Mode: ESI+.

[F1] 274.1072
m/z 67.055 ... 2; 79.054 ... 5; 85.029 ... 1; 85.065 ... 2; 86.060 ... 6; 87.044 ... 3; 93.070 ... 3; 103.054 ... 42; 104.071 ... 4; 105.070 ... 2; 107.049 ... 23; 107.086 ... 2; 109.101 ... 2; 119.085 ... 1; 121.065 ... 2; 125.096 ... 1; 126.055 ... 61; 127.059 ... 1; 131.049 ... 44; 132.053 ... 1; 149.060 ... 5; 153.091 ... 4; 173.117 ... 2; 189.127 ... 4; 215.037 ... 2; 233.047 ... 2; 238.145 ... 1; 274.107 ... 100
The ion is C15H16NO4+. Eluted at 2.8 min.
Peaks:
  79.054 C6H7+
  86.060 C4H8NO+
  87.044 C4H7O2+
  93.070 C7H9+
  103.054 C8H7+
  104.071 C4H10NO2+
  107.049 C7H7O+
  126.055 C6H8NO2+
  131.049 C9H7O+
  149.060 C9H9O2+
  153.091 C9H13O2+
  274.107 precursor
Candidates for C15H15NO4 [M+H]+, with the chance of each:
  18% Cc1cc(O)cc(=O)n1C(Cc1ccccc1)C(=O)O
  16% Cc1c(O)c(=O)ccn1C(Cc1ccccc1)C(=O)O
  66% none of these

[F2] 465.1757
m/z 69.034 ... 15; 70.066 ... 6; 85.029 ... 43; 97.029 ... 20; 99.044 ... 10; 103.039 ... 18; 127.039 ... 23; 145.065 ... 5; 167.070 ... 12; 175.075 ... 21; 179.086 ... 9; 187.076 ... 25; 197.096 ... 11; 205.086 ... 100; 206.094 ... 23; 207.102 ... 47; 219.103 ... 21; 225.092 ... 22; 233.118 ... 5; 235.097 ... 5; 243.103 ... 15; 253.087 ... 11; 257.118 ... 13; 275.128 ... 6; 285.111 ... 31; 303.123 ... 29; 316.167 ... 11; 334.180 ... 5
Tentative composition C23H29O10+. Eluted at 2.8 min.
Peaks:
  69.034 C4H5O+
  85.029 C4H5O2+
  97.029 C5H5O2+
  99.044 C5H7O2+
  103.039 C4H7O3+
  127.039 C6H7O3+
  145.065 C10H9O+
  167.070 C9H11O3+
  175.075 C11H11O2+
  179.086 C14H11+
  187.076 C12H11O2+
  197.096 C14H13O+
  205.086 C12H13O3+
  206.094 C12H14O3+•
  207.102 C12H15O3+
  219.103 C13H15O3+
  225.092 C15H13O2+
  233.118 C14H17O3+
  235.097 C13H15O4+
  243.103 C15H15O3+
  253.087 C16H13O3+
  257.118 C16H17O3+
  275.128 C16H19O4+
  303.123 C17H19O5+
  316.167 C19H24O4+•

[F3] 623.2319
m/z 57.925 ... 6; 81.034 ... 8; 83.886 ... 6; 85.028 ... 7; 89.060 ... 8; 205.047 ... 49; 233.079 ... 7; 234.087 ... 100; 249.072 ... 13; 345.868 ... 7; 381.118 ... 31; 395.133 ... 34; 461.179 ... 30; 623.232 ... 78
C28H40NaO14+; most likely C28H40O14 as [M+Na]+. No structure assigned. Class: Lignan glycosides. Eluted at 2.8 min.
Peaks:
  81.034 C5H5O+
  85.028 C4H5O2+
  89.060 C4H9O2+
  205.047 C9H10NaO4+
  233.079 C11H14NaO4+
  234.087 C11H15NaO4+•
  461.179 C22H30NaO9+
  623.232 precursor
Candidates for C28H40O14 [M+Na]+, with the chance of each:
  16% COc1cc(CCCO)cc(OC)c1OC(CO)C(O)c1cc(OC)c(OC2OC(CO)C(O)C(O)C2O)c(OC)c1 (in silico)
  84% none of these

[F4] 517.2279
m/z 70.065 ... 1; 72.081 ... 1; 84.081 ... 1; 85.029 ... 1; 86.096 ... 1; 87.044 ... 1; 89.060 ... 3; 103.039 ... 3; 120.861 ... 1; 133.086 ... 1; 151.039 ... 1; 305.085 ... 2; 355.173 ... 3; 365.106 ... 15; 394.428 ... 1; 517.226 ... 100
C22H38NaO12+; most likely C22H38O12 as [M+Na]+. No structure assigned. Eluted at 2.8 min.
Peaks:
  87.044 C4H7O2+
  89.060 C4H9O2+
  103.039 C4H7O3+
  133.086 C6H13O3+
  151.039 C8H7O3+
  305.085 C10H18NaO9+
  355.173 C16H28NaO7+
  365.106 C12H22NaO11+
  517.226 precursor

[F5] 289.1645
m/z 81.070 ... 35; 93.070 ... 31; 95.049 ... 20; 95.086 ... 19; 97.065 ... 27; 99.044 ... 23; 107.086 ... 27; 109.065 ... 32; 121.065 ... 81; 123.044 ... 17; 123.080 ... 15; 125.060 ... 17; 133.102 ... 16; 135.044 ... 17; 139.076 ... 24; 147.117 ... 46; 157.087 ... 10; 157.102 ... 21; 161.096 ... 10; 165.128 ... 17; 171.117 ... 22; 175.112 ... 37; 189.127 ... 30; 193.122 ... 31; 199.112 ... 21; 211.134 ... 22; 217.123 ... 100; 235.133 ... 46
C14H25O6+; most likely C14H24O6 as [M+H]+. No structure assigned. Eluted at 2.9 min.
Peaks:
  81.070 C6H9+
  93.070 C7H9+
  95.049 C6H7O+
  95.086 C7H11+
  97.065 C6H9O+
  99.044 C5H7O2+
  107.086 C8H11+
  109.065 C7H9O+
  121.065 C8H9O+
  123.044 C7H7O2+
  123.080 C8H11O+
  125.060 C7H9O2+
  133.102 C10H13+
  135.044 C8H7O2+
  139.076 C8H11O2+
  147.117 C11H15+
  157.087 C8H13O3+
  157.102 C12H13+
  161.096 C11H13O+
  165.128 C11H17O+
  171.117 C13H15+
  175.112 C12H15O+
  189.127 C13H17O+
  193.122 C12H17O2+ loss of C2H8O4
  199.112 C14H15O+ loss of H10O5
  211.134 C12H19O3+ loss of C2H6O3
  217.123 C14H17O2+ loss of H8O4
  235.133 C14H19O3+ loss of 3 H2O
Candidates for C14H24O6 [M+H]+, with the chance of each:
  30% 3,10-dihydroxy-4,9-dimethyldodec-6-enedioic acid, CC(CC=CCC(C)C(O)CC(=O)O)C(O)CC(=O)O
  70% none of these

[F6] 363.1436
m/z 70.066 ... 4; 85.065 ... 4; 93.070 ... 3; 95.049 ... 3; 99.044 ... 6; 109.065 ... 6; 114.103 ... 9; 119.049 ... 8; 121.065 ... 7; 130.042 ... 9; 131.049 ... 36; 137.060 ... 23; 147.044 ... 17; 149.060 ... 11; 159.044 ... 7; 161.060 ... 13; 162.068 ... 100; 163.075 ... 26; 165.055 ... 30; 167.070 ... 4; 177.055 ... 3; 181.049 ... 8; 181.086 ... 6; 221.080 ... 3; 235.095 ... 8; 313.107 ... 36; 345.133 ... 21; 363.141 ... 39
The ion is C19H23O7+. Eluted at 3.0 min.
Peaks:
  99.044 C5H7O2+
  109.065 C7H9O+
  119.049 C8H7O+
  121.065 C8H9O+
  131.049 C9H7O+
  137.060 C8H9O2+
  147.044 C9H7O2+
  149.060 C9H9O2+
  159.044 C10H7O2+
  161.060 C10H9O2+
  162.068 C10H10O2+•
  163.075 C10H11O2+
  165.055 C9H9O3+
  181.049 C9H9O4+
  181.086 C10H13O3+
  313.107 C18H17O5+ loss of CH6O2
  345.133 C19H21O6+ loss of H2O
  363.141 precursor

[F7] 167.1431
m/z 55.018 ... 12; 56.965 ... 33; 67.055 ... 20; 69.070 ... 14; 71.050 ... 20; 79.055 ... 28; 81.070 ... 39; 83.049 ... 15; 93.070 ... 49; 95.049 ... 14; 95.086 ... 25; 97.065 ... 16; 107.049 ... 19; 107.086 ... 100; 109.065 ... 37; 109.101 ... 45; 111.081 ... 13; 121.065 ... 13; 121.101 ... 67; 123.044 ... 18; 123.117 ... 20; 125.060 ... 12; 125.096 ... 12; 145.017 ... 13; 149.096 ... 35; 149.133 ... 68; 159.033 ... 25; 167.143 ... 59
The ion is C11H19O+. Eluted at 3.1 min.
Peaks:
  55.018 C3H3O+
  67.055 C5H7+
  69.070 C5H9+ loss of C6H10O
  71.050 C4H7O+ loss of C7H12
  79.055 C6H7+ loss of C5H12O
  81.070 C6H9+ loss of C5H10O
  83.049 C5H7O+ loss of C6H12
  93.070 C7H9+ loss of C4H10O
  95.049 C6H7O+ loss of C5H12
  95.086 C7H11+ loss of C4H8O
  97.065 C6H9O+ loss of C5H10
  107.086 C8H11+ loss of C3H8O
  109.065 C7H9O+ loss of C4H10
  109.101 C8H13+ loss of C3H6O
  111.081 C7H11O+ loss of C4H8
  121.101 C9H13+ loss of C2H6O
  123.117 C9H15+ loss of C2H4O
  125.096 C8H13O+ loss of C3H6
  149.133 C11H17+ loss of H2O
  167.143 precursor

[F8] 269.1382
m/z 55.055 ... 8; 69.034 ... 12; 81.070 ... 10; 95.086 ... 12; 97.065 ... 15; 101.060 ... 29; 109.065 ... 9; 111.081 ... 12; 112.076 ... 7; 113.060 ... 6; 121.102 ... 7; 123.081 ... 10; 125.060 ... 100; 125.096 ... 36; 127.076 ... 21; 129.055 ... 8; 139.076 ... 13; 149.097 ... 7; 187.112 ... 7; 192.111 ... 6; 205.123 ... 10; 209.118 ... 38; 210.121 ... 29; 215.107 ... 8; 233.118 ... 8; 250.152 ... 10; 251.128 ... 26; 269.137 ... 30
The ion is C14H21O5+. Eluted at 3.2 min.
Peaks:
  55.055 C4H7+
  69.034 C4H5O+
  81.070 C6H9+
  95.086 C7H11+
  97.065 C6H9O+
  101.060 C5H9O2+
  109.065 C7H9O+
  111.081 C7H11O+
  113.060 C6H9O2+
  121.102 C9H13+
  123.081 C8H11O+
  125.060 C7H9O2+
  125.096 C8H13O+
  127.076 C7H11O2+
  129.055 C6H9O3+
  139.076 C8H11O2+
  149.097 C10H13O+
  187.112 C13H15O+ loss of CH6O4
  205.123 C13H17O2+ loss of CH2O2 + H2O
  209.118 C12H17O3+ loss of C2H4O2
  215.107 C14H15O2+ loss of 3 H2O
  233.118 C14H17O3+ loss of 2 H2O
  251.128 C14H19O4+ loss of H2O
  269.137 precursor

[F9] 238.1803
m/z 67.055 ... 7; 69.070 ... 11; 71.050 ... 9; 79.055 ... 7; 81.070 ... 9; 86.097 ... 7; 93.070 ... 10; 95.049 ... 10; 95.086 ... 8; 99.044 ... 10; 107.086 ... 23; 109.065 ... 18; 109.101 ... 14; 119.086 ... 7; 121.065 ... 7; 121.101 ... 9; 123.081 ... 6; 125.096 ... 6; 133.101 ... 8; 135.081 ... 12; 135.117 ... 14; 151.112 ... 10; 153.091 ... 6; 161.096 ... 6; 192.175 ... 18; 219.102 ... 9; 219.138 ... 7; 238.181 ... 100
Tentative composition C14H24NO2+. Eluted at 3.3 min.
Peaks:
  67.055 C5H7+
  69.070 C5H9+
  71.050 C4H7O+
  79.055 C6H7+
  81.070 C6H9+
  86.097 C5H12N+
  93.070 C7H9+
  95.049 C6H7O+
  95.086 C7H11+
  99.044 C5H7O2+
  107.086 C8H11+
  109.065 C7H9O+
  109.101 C8H13+
  119.086 C9H11+
  121.065 C8H9O+
  121.101 C9H13+
  123.081 C8H11O+
  125.096 C8H13O+
  133.101 C10H13+
  135.081 C9H11O+
  135.117 C10H15+
  151.112 C10H15O+ loss of C4H9NO
  153.091 C9H13O2+ loss of C5H11N
  161.096 C11H13O+ loss of C3H11NO
  192.175 C13H22N+ loss of CH2O2
  238.181 precursor

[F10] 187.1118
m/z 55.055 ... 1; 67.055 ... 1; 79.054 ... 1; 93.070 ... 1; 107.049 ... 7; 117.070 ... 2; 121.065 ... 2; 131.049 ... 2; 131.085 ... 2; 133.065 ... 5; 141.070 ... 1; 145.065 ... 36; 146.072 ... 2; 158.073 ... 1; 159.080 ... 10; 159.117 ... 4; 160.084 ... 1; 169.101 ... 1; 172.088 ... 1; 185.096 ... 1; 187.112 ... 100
The ion is C13H15O+. Eluted at 3.3 min.
Peaks:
  107.049 C7H7O+ loss of C6H8
  117.070 C9H9+ loss of C4H6O
  121.065 C8H9O+ loss of C5H6
  131.049 C9H7O+ loss of C4H8
  131.085 C10H11+ loss of C3H4O
  133.065 C9H9O+ loss of C4H6
  145.065 C10H9O+ loss of C3H6
  159.080 C11H11O+ loss of C2H4
  159.117 C12H15+ loss of CO
  187.112 precursor

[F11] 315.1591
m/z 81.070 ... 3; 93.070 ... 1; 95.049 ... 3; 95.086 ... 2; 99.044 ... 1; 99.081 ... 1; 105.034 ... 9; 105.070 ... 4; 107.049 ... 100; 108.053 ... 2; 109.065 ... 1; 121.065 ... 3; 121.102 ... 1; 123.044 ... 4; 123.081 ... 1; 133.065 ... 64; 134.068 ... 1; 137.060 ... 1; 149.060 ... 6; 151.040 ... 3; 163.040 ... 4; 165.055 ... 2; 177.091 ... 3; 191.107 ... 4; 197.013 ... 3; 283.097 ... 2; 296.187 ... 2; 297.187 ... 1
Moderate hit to Platyphyllonol, O=C(CCc1ccc(O)cc1)CC(O)CCc1ccc(O)cc1; C19H22O4 as [M+H]+. The formula is firmer than the structure. Class: Phenylpropanoids and polyketides > Diarylheptanoids. Eluted at 3.4 min.
Peaks:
  105.070 C8H9+
  107.049 C7H7O+
  121.065 C8H9O+
  133.065 C9H9O+

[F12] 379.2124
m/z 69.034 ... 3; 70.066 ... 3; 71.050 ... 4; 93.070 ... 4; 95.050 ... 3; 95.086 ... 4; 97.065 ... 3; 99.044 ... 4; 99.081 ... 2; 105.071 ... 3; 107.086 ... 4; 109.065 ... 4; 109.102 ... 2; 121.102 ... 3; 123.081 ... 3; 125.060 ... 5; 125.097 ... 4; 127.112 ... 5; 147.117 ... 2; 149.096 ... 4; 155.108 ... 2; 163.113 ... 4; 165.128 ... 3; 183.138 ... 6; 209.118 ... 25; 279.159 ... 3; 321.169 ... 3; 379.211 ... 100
Precursor ion composition C21H31O6+; no structure assigned. Eluted at 3.6 min.
Peaks:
  69.034 C4H5O+
  71.050 C4H7O+
  93.070 C7H9+
  95.050 C6H7O+
  95.086 C7H11+
  97.065 C6H9O+
  99.044 C5H7O2+
  99.081 C6H11O+
  105.071 C8H9+
  107.086 C8H11+
  109.065 C7H9O+
  109.102 C8H13+
  121.102 C9H13+
  123.081 C8H11O+
  125.060 C7H9O2+
  125.097 C8H13O+
  127.112 C8H15O+
  147.117 C11H15+
  149.096 C10H13O+
  155.108 C9H15O2+
  163.113 C11H15O+
  165.128 C11H17O+
  183.138 C11H19O2+
  209.118 C12H17O3+
  279.159 C16H23O4+
  321.169 C18H25O5+ loss of C3H6O
  379.211 precursor

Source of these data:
Source: Homo sapiens
Acquired on: Q Exactive
Study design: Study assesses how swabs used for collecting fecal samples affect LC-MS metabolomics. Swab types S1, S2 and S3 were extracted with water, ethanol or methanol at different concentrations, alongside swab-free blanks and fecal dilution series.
Extract: 50% ethanol
Swab type: S2
Method: C18 RP-UHPLC Q Exactive positive
Material: feces
Data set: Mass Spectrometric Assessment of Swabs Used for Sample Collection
